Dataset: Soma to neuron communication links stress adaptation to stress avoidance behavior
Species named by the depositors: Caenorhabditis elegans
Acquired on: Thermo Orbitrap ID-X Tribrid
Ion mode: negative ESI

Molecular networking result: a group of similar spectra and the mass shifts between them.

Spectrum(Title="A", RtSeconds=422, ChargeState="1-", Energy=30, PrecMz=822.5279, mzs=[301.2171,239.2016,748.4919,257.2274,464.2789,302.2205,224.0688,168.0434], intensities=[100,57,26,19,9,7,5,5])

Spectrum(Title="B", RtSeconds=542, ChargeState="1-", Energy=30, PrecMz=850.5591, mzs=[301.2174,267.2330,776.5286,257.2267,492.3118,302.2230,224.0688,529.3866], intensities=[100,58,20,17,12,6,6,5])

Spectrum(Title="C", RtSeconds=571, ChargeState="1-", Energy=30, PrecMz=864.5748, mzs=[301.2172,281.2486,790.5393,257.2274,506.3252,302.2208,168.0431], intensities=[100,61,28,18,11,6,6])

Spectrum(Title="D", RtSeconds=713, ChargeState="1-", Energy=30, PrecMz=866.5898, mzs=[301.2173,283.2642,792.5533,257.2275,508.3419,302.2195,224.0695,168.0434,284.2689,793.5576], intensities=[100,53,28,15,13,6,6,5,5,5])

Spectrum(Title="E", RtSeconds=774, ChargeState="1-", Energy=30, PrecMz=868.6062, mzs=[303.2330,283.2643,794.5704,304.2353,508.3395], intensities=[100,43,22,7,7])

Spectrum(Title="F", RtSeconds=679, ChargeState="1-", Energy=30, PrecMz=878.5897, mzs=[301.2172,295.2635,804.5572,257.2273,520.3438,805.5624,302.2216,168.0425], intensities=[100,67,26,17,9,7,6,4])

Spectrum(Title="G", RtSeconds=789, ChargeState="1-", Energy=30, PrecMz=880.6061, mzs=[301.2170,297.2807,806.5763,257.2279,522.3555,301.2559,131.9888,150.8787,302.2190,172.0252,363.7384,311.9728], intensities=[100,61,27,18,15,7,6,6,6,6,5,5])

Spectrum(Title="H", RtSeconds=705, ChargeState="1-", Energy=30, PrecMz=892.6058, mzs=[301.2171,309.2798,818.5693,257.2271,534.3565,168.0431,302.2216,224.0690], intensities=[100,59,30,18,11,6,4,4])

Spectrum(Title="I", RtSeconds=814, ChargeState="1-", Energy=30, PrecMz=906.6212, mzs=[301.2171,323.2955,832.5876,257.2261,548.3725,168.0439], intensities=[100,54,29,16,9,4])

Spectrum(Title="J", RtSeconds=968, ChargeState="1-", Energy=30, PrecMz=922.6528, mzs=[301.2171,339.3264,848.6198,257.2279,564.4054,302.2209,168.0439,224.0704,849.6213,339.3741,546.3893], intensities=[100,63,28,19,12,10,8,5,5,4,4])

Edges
D vs C: delta m/z 2.0151, +H2
D vs A: delta m/z 44.0620, +C3H8
H vs D: delta m/z 26.0160, +C2H2
J vs D: delta m/z 56.0629, +C4H8
F vs D: delta m/z 11.9998, +C
E vs D: delta m/z 2.0164, +H2
I vs D: delta m/z 40.0314, +C3H4
D vs B: delta m/z 16.0308, +CH4
G vs D: delta m/z 14.0162, +CH2

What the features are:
D: PC 18:0_20:5, C46H82NO8P, [M+CH3COO]-; phosphatidylcholine by its class-specific fragments. Chain lengths come from the fragments; sn-positions and double-bond positions are open.
C: Fragments: 301.2172 C20H29O2-, 281.2486 C18H33O2-. Level 3: PC 18:1_20:5 | C46H80NO8P | [M+CH3COO]-.
A: phosphatidylcholine; PC 15:1_20:5; C43H74NO8P; [M+CH3COO]-. Double-bond positions are not determined.
H: Level 3: PC 20:1_20:5 | C48H84NO8P | [M+CH3COO]-. Double-bond positions are not determined.
J: [M+CH3COO]- of PC 20:5_22:0, C50H90NO8P (rule-based lipid annotation).
F: Head-group and chain ions give phosphatidylcholine: PC 19:1_20:5, C47H82NO8P, [M+CH3COO]-. Chain lengths come from the fragments; sn-positions and double-bond positions are open.
E: PC 18:0_20:4, C46H84NO8P, [M+CH3COO]-; phosphatidylcholine by its class-specific fragments.
I: [M+CH3COO]- of PC 20:5_21:1, C49H86NO8P (rule-based lipid annotation).
B: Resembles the [M+CH3COO]- spectrum of PC 36:5 (m/z 838.5604); the precursor differs by +C. Likely C45H78NO8P, observed as [M+CH3COO]-.
G: Ion C49H87NO10P-, likely [M+CH3COO]- of C47H84NO8P; structure open. Likely class: Glycerophospholipids.
